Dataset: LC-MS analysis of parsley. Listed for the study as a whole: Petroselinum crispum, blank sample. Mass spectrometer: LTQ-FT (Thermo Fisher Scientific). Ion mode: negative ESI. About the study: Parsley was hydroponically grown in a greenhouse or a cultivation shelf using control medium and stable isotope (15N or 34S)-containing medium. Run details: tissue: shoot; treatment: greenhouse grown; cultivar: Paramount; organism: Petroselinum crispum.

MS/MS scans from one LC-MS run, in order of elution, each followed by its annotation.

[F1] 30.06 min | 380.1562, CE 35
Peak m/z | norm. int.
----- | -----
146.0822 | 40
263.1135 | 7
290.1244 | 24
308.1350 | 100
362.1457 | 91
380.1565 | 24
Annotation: Likely formula C15H27NO10 ([M-H]-, ion C15H26NO10-). (p = 0.89).
Possible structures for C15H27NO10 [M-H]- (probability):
- CC(C)(COC1OC(CO)C(O)C(O)C1O)C(O)C(=O)NCCC(=O)O, p=0.08
- O=C(O)CCOCC(COCCC(=O)O)(COCCC(=O)O)NCCO, p=0.07
- none of these, p=0.85
Assigned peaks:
- 146.0822 C6H12NO3-
- 263.1135 C11H19O7-
- 290.1244 C12H20NO7- loss of C3H6O3
- 308.1350 C12H22NO8- loss of C3H4O2
- 362.1457 C15H24NO9- loss of H2O
- 380.1565 precursor

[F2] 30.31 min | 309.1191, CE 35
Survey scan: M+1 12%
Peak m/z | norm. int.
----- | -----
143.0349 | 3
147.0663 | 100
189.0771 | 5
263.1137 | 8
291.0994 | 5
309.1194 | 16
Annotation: The ion is C12H21O9-. (p = 0.96).
Assigned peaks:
- 147.0663 C6H11O4-
- 189.0771 C8H13O5-
- 263.1137 C11H19O7- loss of CH2O2
- 309.1194 precursor

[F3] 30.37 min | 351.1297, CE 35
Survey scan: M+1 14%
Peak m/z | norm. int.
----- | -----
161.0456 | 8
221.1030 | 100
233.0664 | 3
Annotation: The ion is C14H23O10-. (p = 0.98).
Assigned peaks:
- 161.0456 C6H9O5-
- 221.1030 C9H17O6-

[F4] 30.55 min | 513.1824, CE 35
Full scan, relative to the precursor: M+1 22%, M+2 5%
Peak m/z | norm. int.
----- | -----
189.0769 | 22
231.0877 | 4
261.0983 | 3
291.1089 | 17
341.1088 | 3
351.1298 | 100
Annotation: The ion is C20H33O15-. (p = 0.98).
Assigned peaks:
- 189.0769 C8H13O5-
- 291.1089 C12H19O8-
- 351.1298 C14H23O10-

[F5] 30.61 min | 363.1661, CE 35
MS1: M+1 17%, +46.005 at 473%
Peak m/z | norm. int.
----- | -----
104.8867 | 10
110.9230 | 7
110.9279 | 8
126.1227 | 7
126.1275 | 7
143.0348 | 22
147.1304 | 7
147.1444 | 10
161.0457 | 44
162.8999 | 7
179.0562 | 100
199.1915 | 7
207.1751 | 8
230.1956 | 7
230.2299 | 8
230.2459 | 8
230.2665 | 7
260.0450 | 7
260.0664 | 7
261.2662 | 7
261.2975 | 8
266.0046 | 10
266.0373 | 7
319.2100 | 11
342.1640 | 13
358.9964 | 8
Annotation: The ion is C16H27O9-. (p = 0.94).
Assigned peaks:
- 143.0348 C6H7O4-
- 161.0457 C6H9O5-
- 179.0562 C6H11O6-
- 207.1751 C14H23O-

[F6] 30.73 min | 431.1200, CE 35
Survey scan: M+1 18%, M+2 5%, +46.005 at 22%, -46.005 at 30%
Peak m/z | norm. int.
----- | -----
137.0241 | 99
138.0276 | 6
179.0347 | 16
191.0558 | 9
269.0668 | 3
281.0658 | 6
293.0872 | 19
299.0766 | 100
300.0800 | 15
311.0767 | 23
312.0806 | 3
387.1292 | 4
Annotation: The ion is C18H23O12-. (p = 1.00).
Assigned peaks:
- 137.0241 C7H5O3-
- 179.0347 C9H7O4-
- 191.0558 C7H11O6-
- 281.0658 C13H13O7-
- 293.0872 C11H17O9-
- 299.0766 C13H15O8-
- 311.0767 C14H15O8-
- 387.1292 C17H23O10- loss of CO2

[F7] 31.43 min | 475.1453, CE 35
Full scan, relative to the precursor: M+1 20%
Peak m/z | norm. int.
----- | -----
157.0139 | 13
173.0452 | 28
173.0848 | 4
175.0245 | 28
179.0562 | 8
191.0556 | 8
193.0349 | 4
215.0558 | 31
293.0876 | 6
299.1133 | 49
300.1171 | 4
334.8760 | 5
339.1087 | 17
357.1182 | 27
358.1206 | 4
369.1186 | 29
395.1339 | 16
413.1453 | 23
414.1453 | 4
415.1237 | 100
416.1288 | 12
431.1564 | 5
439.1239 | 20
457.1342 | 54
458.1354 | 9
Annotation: The ion is C20H27O13-. Likely class: Organooxygen compounds. (p = 0.99).
Assigned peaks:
- 157.0139 C6H5O5-
- 173.0452 C7H9O5-
- 175.0245 C6H7O6-
- 179.0562 C6H11O6-
- 191.0556 C7H11O6-
- 215.0558 C9H11O6-
- 293.0876 C11H17O9-
- 299.1133 C14H19O7-
- 339.1087 C16H19O8-
- 357.1182 C16H21O9-
- 369.1186 C17H21O9-
- 395.1339 C19H23O9- loss of CH4O4
- 413.1453 C19H25O10- loss of CH2O3
- 415.1237 C18H23O11- loss of C2H4O2
- 431.1564 C19H27O11- loss of CO2
- 439.1239 C20H23O11- loss of 2 H2O
- 457.1342 C20H25O12- loss of H2O

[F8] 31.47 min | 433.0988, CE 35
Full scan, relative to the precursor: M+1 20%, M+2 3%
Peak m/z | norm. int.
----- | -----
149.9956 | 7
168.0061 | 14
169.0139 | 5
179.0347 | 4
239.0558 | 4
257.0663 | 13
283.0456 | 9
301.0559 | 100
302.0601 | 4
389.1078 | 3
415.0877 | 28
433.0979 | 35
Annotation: Likely formula C17H22O13 ([M-H]-, ion C17H21O13-). (p = 0.99).
Assigned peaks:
- 168.0061 C7H4O5-•
- 169.0139 C7H5O5-
- 179.0347 C9H7O4-
- 257.0663 C11H13O7-
- 283.0456 C12H11O8-
- 301.0559 C12H13O9-
- 415.0877 C17H19O12- loss of H2O
- 433.0979 precursor

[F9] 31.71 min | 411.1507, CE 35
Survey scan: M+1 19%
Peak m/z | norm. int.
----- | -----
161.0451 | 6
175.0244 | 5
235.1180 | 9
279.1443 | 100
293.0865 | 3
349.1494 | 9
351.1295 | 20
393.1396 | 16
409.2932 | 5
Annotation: The ion is C16H27O12-. (p = 0.99).
Assigned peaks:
- 161.0451 C6H9O5-
- 175.0244 C6H7O6-
- 235.1180 C10H19O6-
- 279.1443 C12H23O7-
- 349.1494 C15H25O9- loss of CH2O3
- 351.1295 C14H23O10- loss of C2H4O2
- 393.1396 C16H25O11- loss of H2O

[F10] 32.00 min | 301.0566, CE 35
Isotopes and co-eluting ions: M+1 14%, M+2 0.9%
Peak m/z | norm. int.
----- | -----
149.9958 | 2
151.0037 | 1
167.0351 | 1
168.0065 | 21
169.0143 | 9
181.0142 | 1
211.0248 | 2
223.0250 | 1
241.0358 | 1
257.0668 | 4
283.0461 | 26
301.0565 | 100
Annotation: Likely formula C12H14O9 ([M-H]-, ion C12H13O9-). Likely class: Organooxygen compounds. (p = 0.99).
Possible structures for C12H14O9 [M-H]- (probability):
- O=C(O)c1cc(OC2OCC(O)C(O)C2O)cc(O)c1O (in silico), p=0.09
- O=C(O)c1c(O)ccc(OC2OCC(O)C(O)C2O)c1O (in silico), p=0.03
- none of these, p=0.88
Assigned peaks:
- 167.0351 C8H7O4-
- 168.0065 C7H4O5-•
- 169.0143 C7H5O5-
- 181.0142 C8H5O5-
- 211.0248 C9H7O6- loss of C3H6O3
- 241.0358 C10H9O7- loss of C2H4O2
- 257.0668 C11H13O7- loss of CO2
- 283.0461 C12H11O8- loss of H2O
- 301.0565 precursor

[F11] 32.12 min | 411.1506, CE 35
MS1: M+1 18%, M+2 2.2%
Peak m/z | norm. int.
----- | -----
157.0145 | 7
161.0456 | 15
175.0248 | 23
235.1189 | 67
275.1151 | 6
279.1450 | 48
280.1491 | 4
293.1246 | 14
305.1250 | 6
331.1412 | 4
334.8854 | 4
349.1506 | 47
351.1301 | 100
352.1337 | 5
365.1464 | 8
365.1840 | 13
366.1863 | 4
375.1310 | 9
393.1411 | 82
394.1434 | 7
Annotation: The ion is C16H27O12-. (p = 0.99).
Assigned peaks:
- 157.0145 C6H5O5-
- 161.0456 C6H9O5-
- 175.0248 C6H7O6-
- 235.1189 C10H19O6-
- 279.1450 C12H23O7-
- 293.1246 C12H21O8-
- 305.1250 C13H21O8-
- 349.1506 C15H25O9- loss of CH2O3
- 351.1301 C14H23O10- loss of C2H4O2
- 365.1464 C15H25O10- loss of CH2O2
- 375.1310 C16H23O10- loss of 2 H2O
- 393.1411 C16H25O11- loss of H2O

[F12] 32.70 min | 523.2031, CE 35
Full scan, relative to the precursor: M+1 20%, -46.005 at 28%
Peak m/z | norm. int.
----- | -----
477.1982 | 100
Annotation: The ion is C22H35O14-. (p = 0.96).
Assigned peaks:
- 477.1982 C21H33O12- loss of CH2O2

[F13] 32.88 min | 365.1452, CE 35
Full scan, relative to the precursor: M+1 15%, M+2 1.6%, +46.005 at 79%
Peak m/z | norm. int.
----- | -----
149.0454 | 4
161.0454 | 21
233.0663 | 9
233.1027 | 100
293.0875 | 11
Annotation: The ion is C15H25O10-. (p = 0.99).
Assigned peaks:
- 161.0454 C6H9O5-
- 233.0663 C9H13O7-
- 233.1027 C10H17O6-
- 293.0875 C11H17O9- loss of C4H8O

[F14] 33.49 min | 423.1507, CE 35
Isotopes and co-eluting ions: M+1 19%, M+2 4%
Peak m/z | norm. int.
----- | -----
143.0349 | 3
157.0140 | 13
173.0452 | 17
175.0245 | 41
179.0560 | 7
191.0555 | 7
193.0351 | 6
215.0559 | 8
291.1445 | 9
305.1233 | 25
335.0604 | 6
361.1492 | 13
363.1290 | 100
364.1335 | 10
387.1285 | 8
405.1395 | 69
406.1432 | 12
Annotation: The ion is C17H27O12-. (p = 0.97).
Assigned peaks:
- 157.0140 C6H5O5-
- 173.0452 C7H9O5-
- 175.0245 C6H7O6-
- 179.0560 C6H11O6-
- 191.0555 C7H11O6-
- 193.0351 C6H9O7-
- 215.0559 C9H11O6-
- 291.1445 C13H23O7-
- 305.1233 C13H21O8-
- 361.1492 C16H25O9- loss of CH2O3
- 363.1290 C15H23O10- loss of C2H4O2
- 387.1285 C17H23O10- loss of 2 H2O
- 405.1395 C17H25O11- loss of H2O

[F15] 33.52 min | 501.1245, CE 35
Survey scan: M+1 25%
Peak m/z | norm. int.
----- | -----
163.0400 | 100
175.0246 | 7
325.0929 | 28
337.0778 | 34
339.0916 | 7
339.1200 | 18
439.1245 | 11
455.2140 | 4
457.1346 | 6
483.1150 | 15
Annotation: The ion is C21H25O14-. (p = 0.98).
Assigned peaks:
- 163.0400 C9H7O3-
- 175.0246 C6H7O6-
- 325.0929 C15H17O8-
- 337.0778 C12H17O11-
- 439.1245 C20H23O11- loss of CH2O3
- 457.1346 C20H25O12- loss of CO2
- 483.1150 C21H23O13- loss of H2O

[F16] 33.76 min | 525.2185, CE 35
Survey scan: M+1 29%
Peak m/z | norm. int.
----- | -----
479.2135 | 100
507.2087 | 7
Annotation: Best ion formula, uncertain: C22H37O14-. (p = 0.67).
Assigned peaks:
- 479.2135 C21H35O12- loss of CH2O2
- 507.2087 C22H35O13- loss of H2O

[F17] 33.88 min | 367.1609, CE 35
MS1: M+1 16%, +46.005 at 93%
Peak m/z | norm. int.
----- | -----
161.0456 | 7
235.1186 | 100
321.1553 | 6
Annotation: The ion is C15H27O10-. (p = 0.98).
Assigned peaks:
- 161.0456 C6H9O5-
- 235.1186 C10H19O6-
- 321.1553 C14H25O8- loss of CH2O2

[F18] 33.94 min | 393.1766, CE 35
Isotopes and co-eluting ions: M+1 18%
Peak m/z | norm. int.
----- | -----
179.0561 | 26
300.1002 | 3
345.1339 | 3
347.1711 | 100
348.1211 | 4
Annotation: The ion is C17H29O10-. (p = 1.00).
Assigned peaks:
- 179.0561 C6H11O6-
- 347.1711 C16H27O8- loss of CH2O2

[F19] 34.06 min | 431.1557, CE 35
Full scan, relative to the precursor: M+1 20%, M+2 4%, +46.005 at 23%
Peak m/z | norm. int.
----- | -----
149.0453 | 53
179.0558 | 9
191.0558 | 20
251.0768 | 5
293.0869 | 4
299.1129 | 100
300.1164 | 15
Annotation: Likely formula C19H28O11 ([M-H]-, ion C19H27O11-). (p = 0.99).
Assigned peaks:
- 149.0453 C5H9O5-
- 179.0558 C6H11O6-
- 191.0558 C7H11O6-
- 251.0768 C9H15O8-
- 299.1129 C14H19O7-

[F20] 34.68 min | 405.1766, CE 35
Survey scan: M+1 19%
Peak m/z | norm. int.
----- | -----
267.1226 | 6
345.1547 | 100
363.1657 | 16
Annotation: The ion is C18H29O10-. (p = 0.98).
Assigned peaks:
- 345.1547 C16H25O8- loss of C2H4O2
- 363.1657 C16H27O9- loss of C2H2O

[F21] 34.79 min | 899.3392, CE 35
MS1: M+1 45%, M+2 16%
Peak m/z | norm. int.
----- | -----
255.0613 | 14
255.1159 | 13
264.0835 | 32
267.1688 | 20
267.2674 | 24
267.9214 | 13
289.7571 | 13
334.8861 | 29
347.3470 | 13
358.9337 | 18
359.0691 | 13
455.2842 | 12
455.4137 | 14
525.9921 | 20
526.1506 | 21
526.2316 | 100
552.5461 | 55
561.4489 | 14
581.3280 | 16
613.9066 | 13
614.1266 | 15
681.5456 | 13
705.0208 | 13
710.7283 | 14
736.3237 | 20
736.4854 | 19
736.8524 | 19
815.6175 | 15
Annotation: No confident match or formula.

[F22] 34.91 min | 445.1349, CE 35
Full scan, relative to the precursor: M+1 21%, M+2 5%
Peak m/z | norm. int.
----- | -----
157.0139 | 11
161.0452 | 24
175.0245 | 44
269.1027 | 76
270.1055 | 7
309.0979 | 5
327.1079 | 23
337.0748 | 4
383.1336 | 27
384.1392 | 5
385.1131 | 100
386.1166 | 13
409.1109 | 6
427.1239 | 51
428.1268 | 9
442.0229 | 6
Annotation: The ion is C19H25O12-. Likely class: Organooxygen compounds. (p = 1.00).
Assigned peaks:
- 157.0139 C6H5O5-
- 161.0452 C6H9O5-
- 175.0245 C6H7O6-
- 269.1027 C13H17O6-
- 309.0979 C15H17O7-
- 327.1079 C15H19O8-
- 383.1336 C18H23O9- loss of CH2O3
- 385.1131 C17H21O10- loss of C2H4O2
- 427.1239 C19H23O11- loss of H2O
